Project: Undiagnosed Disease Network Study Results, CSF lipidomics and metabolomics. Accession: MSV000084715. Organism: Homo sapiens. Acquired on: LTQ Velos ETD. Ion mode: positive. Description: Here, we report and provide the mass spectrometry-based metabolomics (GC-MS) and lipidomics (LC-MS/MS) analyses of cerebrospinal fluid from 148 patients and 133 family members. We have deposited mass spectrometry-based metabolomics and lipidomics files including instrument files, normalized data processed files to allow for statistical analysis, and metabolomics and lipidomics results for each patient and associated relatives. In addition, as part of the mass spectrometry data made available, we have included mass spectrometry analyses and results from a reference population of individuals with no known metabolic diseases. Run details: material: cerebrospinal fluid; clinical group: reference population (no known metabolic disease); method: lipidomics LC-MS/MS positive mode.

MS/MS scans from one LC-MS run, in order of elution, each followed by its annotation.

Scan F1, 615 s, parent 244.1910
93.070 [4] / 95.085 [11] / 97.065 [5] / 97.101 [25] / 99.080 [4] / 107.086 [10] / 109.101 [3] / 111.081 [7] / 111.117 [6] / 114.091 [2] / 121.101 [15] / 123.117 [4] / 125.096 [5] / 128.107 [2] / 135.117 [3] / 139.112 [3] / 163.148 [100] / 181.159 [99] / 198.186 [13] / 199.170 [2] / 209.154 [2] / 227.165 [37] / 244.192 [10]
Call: Composition C13H26NO3+; not identified further.
Assigned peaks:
m/z 95.085 C7H11+
m/z 97.065 C6H9O+
m/z 97.101 C7H13+
m/z 107.086 C8H11+
m/z 111.081 C7H11O+
m/z 111.117 C8H15+
m/z 121.101 C9H13+
m/z 125.096 C8H13O+
m/z 163.148 C12H19+ loss of CH7NO3
m/z 181.159 C12H21O+ loss of CH5NO2
m/z 198.186 C12H24NO+ loss of CH2O2
m/z 227.165 C13H23O3+ loss of NH3
m/z 244.192 C13H26NO3+ (precursor)

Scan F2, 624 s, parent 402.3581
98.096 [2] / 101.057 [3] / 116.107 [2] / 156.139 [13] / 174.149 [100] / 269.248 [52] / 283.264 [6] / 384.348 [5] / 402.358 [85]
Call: C23H48NO4+; most likely C23H47NO4 as [M+H]+. No structure assigned.
Assigned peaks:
m/z 156.139 C9H18NO+
m/z 174.149 C9H20NO2+
m/z 269.248 C17H33O2+
m/z 283.264 C18H35O2+
m/z 384.348 C23H46NO3+ loss of H2O
m/z 402.358 C23H48NO4+ (precursor)

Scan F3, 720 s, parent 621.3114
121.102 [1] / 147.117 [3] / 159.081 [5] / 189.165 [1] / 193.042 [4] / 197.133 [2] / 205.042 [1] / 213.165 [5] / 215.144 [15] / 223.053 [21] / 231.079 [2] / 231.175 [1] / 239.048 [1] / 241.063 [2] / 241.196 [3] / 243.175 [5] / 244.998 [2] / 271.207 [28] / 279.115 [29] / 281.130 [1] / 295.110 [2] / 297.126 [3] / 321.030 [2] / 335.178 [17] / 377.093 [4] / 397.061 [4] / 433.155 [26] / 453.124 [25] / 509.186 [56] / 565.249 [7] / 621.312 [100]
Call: C33H51O7P2+; most likely C33H50O7P2 as [M+H]+. No structure assigned. Likely class: Benzene and substituted derivatives.
Assigned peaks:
m/z 147.117 C11H15+
m/z 159.081 C11H11O+
m/z 213.165 C16H21+
m/z 215.144 C15H19O+
m/z 223.053 C11H12O3P+
m/z 241.063 C11H14O4P+
m/z 241.196 C18H25+
m/z 243.175 C17H23O+
m/z 271.207 C19H27O+
m/z 279.115 C15H20O3P+
m/z 297.126 C15H22O4P+
m/z 335.178 C19H28O3P+
m/z 377.093 C15H23O7P2+
m/z 397.061 C17H19O7P2+
m/z 433.155 C19H31O7P2+
m/z 453.124 C21H27O7P2+
m/z 509.186 C25H35O7P2+
m/z 565.249 C29H43O7P2+ loss of C4H8
m/z 621.312 C33H51O7P2+ (precursor)
Ranked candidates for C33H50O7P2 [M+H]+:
CC(C)(C)c1ccc(OP2OCC3(CO2)COP(=O)(Oc2ccc(C(C)(C)C)cc2C(C)(C)C)OC3)c(C(C)(C)C)c1 0.30
CC(C)(C)c1ccc(OP2(=O)OCC3(CO2)COP(=O)(c2ccc(C(C)(C)C)cc2C(C)(C)C)OC3)c(C(C)(C)C)c1 (in silico) 0.04
something else 0.66

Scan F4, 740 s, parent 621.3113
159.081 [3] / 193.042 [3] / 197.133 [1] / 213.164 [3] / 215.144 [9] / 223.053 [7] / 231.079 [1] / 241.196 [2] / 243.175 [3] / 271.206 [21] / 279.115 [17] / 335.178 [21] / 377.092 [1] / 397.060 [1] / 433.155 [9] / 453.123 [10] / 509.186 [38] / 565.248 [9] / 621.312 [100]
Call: C33H51O7P2+; most likely C33H50O7P2 as [M+H]+. No structure assigned. Likely class: Benzene and substituted derivatives.
Assigned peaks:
m/z 159.081 C11H11O+
m/z 213.164 C16H21+
m/z 215.144 C15H19O+
m/z 223.053 C11H12O3P+
m/z 241.196 C18H25+
m/z 243.175 C17H23O+
m/z 271.206 C19H27O+
m/z 279.115 C15H20O3P+
m/z 335.178 C19H28O3P+
m/z 433.155 C19H31O7P2+
m/z 453.123 C21H27O7P2+
m/z 509.186 C25H35O7P2+
m/z 565.248 C29H43O7P2+ loss of C4H8
m/z 621.312 C33H51O7P2+ (precursor)
Ranked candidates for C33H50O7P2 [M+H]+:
CC(C)(C)c1ccc(OP2OCC3(CO2)COP(=O)(Oc2ccc(C(C)(C)C)cc2C(C)(C)C)OC3)c(C(C)(C)C)c1 0.30
CC(C)(C)c1ccc(OP2(=O)OCC3(CO2)COP(=O)(c2ccc(C(C)(C)C)cc2C(C)(C)C)OC3)c(C(C)(C)C)c1 (in silico) 0.04
something else 0.66

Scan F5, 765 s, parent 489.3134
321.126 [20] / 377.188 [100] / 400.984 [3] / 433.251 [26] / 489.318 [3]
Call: C29H46O4P+; most likely C29H45O4P as [M+H]+. No structure assigned.
Assigned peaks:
m/z 321.126 C17H22O4P+
m/z 377.188 C21H30O4P+
m/z 433.251 C25H38O4P+ loss of C4H8
m/z 489.318 C29H46O4P+ (precursor)
Ranked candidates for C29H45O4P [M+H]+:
bis(2,4-ditert-butylphenyl) methyl phosphate, COP(=O)(Oc1ccc(C(C)(C)C)cc1C(C)(C)C)Oc1ccc(C(C)(C)C)cc1C(C)(C)C 0.37
something else 0.63

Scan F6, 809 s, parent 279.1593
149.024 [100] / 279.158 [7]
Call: C16H23O4+; most likely C16H22O4 as [M+H]+. No structure assigned. Likely class: Benzene and substituted derivatives.
Assigned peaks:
m/z 149.024 C8H5O3+
m/z 279.158 C16H23O4+ (precursor)
Ranked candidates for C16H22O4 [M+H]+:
Dibutyl phthalate, CCCCOC(=O)c1ccccc1C(=O)OCCCC 0.30
Octyl hydrogen phthalate, CCCCCCCCOC(=O)c1ccccc1C(=O)O 0.06
Diisobutyl phthalate, CC(C)COC(=O)c1ccccc1C(=O)OCC(C)C 0.06
something else 0.58

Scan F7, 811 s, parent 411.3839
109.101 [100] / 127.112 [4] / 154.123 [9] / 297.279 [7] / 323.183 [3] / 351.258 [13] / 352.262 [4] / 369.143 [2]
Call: Composition C26H51O3+; not identified further.
Assigned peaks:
m/z 109.101 C8H13+
m/z 297.279 C19H37O2+
Ranked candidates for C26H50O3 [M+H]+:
4-(oxolan-2-yl)butan-2-yl octadecanoate, CCCCCCCCCCCCCCCCCC(=O)OC(C)CCC1CCCO1 0.17
6-(oxiran-2-yl)hexyl octadecanoate, CCCCCCCCCCCCCCCCCC(=O)OCCCCCCC1CO1 0.13
octyl (Z,12R)-12-hydroxyoctadec-9-enoate, CCCCCCCCOC(=O)CCCCCCCC=CCC(O)CCCCCC 0.03
something else 0.67

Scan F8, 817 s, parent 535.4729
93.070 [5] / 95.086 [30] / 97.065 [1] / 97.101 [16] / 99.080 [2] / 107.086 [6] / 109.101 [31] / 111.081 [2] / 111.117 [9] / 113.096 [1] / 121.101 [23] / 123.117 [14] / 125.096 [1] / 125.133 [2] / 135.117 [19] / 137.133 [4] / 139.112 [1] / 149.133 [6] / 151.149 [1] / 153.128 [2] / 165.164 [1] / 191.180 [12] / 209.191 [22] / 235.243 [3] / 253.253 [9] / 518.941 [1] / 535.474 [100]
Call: Composition C34H63O4+; not identified further. Likely class: Glycerolipids.
Assigned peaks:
m/z 93.070 C7H9+
m/z 95.086 C7H11+
m/z 97.101 C7H13+
m/z 99.080 C6H11O+
m/z 107.086 C8H11+
m/z 109.101 C8H13+
m/z 111.081 C7H11O+
m/z 111.117 C8H15+
m/z 121.101 C9H13+
m/z 123.117 C9H15+
m/z 125.133 C9H17+
m/z 135.117 C10H15+
m/z 137.133 C10H17+
m/z 139.112 C9H15O+
m/z 149.133 C11H17+
m/z 151.149 C11H19+
m/z 153.128 C10H17O+
m/z 191.180 C14H23+
m/z 209.191 C14H25O+
m/z 235.243 C17H31+
m/z 253.253 C17H33O+
m/z 535.474 C34H63O4+ (precursor)
